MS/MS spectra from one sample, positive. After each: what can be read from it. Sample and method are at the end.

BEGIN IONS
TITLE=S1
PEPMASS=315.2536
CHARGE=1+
67.0544 11 C5H7+
69.0690 6 C5H9+
81.0696 22 C6H9+
85.0649 6 C5H9O+
93.0701 6 C7H9+
95.0856 44 C7H11+
97.1004 10 C7H13+
109.1011 30 C8H13+
121.1004 6 C9H13+
123.1170 27 C9H15+
133.1024 6
135.1155 11
137.1331 12 C10H17+
139.1125 5
149.1319 7 C11H17+
151.1480 8 C11H19+
155.1073 20 C9H15O2+
156.1379 12
159.1378 7 C9H19O2+
161.1314 10 C12H17+
165.1280 11 C11H17O+
179.1432 12
183.1366 7 C11H19O2+
243.2104 23 C18H27+ loss of H8O4
261.2214 28 C18H29O+ loss of 3 H2O
279.2320 100 C18H31O2+ loss of 2 H2O
280.2365 10
297.2429 23
END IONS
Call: Ion formula C18H35O4+; adduct and structure open. Observed at 220 s.

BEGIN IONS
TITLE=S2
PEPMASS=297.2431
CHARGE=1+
69.0693 11 C5H9+
71.0494 7 C4H7O+
81.0693 21 C6H9+
83.0864 21
95.0852 25 C7H11+
99.0808 6 C6H11O+
109.1004 32 C8H13+
111.1172 6 C8H15+
123.1172 11 C9H15+
131.0881 6
135.1168 11 C10H15+
137.1332 11
139.1115 7 C9H15O+
147.1158 7 C11H15+
151.1473 5 C11H19+
161.1313 8 C12H17+
163.1490 8
209.1515 6
223.1701 7
239.1163 5
243.2097 9 C18H27+ loss of 3 H2O
247.2410 10
251.2339 6
261.2214 29 C18H29O+ loss of 2 H2O
265.2493 16
279.2309 100 C18H31O2+ loss of H2O
280.2367 5
297.2414 37 C18H33O3+ precursor
END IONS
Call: Ion formula C18H33O3+; adduct and structure open. Observed at 225 s.

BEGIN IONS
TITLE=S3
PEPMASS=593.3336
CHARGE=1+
180.1019 5 C10H14NO2+
301.1544 4 C17H21N2O3+
303.1704 17 C17H23N2O3+
305.1856 1
343.1650 4 C19H23N2O4+
344.1730 10 C19H24N2O4+•
468.2491 11 C26H34N3O5+
469.2565 7 C28H37O6+
593.3332 100 C33H45N4O6+ precursor
END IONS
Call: C33H45N4O6+; most likely C33H44N4O6 as [M+H]+. No structure assigned. Likely class: Tetrapyrroles and derivatives. Observed at 244 s.
Chance of each structure for C33H44N4O6 [M+H]+: Urobilinogen, CCC1=C(C)C(Cc2[nH]c(Cc3[nH]c(CC4NC(=O)C(C)=C4CC)c(C)c3CCC(=O)O)c(CCC(=O)O)c2C)NC1=O 0.53 | CCC=C(C)C(Cc1[nH]c(C=C2N=C(CC3NC(=O)C(C)=C3CC)C(C)=C2CCC(=O)O)c(CCC(=O)O)c1C)NC=O 0.05 | not listed 0.42

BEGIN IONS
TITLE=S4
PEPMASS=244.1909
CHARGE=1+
41.0380 29 C3H5+
43.0173 6 C2H3O+
43.0537 41 C3H7+
44.0125 13 CH2NO+
53.0381 2
55.0171 10 C3H3O+
55.0537 100 C4H7+
57.0696 19 C4H9+
58.0645 2
67.0540 18 C5H7+
69.0696 41 C5H9+
71.0850 7 C5H11+
72.0435 3
72.0803 3
79.0535 14 C6H7+
81.0691 15 C6H9+
83.0494 3
83.0853 15 C6H11+
91.0545 5 C7H7+
93.0692 8 C7H9+
95.0853 8 C7H11+
97.0638 5 C6H9O+
105.0704 2
107.0858 7 C8H11+
END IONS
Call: C13H26NO3+; most likely C13H25NO3 as [M+H]+. No structure assigned. Likely class: Fatty Acyls. Observed at 253 s.
Chance of each structure for C13H25NO3 [M+H]+: 13-amino-13-oxotridecanoic acid, NC(=O)CCCCCCCCCCCC(=O)O (in silico) 0.14 | not listed 0.86

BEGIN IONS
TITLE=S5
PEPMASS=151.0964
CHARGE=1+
40.0172 8
41.0389 12 C3H5+
43.0171 43 C2H3O+
45.0328 100 C2H5O+
51.0216 5
53.0367 7
64.9268 4
69.0687 4
79.0524 5
81.0429 11
END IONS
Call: Ion formula C6H15O4+; adduct and structure open. Observed at 313 s.
Chance of each structure for C6H14O4 [M+H]+: Triethylene glycol, OCCOCCOCCO 0.13 | not listed 0.87

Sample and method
Source: Mus musculus
MS platform: Agilent 6545 series quadrupole
Material: feces
Strain: C57BL/6
Mouse group: A
Time: day 5
Dataset: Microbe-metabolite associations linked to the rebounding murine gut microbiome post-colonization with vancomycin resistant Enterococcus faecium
